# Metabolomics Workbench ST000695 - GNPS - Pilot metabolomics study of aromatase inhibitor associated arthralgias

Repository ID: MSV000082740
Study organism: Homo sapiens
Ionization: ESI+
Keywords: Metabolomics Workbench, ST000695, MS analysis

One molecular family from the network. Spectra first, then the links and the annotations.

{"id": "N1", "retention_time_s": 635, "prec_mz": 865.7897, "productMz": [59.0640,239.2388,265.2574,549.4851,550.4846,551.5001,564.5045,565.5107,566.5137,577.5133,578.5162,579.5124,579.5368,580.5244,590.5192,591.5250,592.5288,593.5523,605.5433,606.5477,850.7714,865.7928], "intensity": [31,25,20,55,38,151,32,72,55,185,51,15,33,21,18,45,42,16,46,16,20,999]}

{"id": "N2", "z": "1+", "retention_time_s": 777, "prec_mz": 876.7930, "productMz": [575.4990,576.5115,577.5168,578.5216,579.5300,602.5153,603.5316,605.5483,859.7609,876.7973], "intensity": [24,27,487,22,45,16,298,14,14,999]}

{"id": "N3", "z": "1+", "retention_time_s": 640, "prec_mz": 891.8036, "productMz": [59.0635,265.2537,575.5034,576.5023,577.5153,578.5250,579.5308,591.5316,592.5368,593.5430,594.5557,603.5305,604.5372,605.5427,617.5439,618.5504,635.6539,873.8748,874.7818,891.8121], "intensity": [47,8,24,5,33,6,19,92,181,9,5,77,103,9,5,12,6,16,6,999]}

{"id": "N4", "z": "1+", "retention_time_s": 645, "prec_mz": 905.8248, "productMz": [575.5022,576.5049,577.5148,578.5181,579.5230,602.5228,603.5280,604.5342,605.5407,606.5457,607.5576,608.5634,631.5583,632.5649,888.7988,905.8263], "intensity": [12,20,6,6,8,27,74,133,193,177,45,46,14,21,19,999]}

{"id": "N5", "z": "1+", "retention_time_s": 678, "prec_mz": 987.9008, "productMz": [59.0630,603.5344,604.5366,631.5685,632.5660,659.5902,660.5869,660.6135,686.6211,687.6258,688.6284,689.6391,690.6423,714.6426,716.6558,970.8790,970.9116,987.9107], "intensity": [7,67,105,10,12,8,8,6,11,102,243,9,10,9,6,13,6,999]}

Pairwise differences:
N3 - N2: 15.0106 (+HN)
N5 - N3: 96.0972 (+C7H12)
N3 - N1: 26.0140 (+C2H2)
N5 - N4: 82.0760 (+C6H10)

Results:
N2: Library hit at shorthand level: TG 52:2 | C55H102O6 | [M+NH4]+. Compound class: triacylglycerol.
N3: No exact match. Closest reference: TG 53:2 ([M+NH4]+ 890.8171), shifted by +0.9952 (+N -CH). That gives C55H103NO6 ([M+NH4]+). Treat the relationship as a lead only.
N5: C62H119N2O6+ fits the precursor and fragments; [M+NH4]+ of C62H115NO6. Structure not assigned.
N1: analog of N3 with -C2H2: C53H101NO6 as [M+NH4]+ (level 3).
N4: Tentative composition C56H109N2O6+. This ion alone may not settle the call.
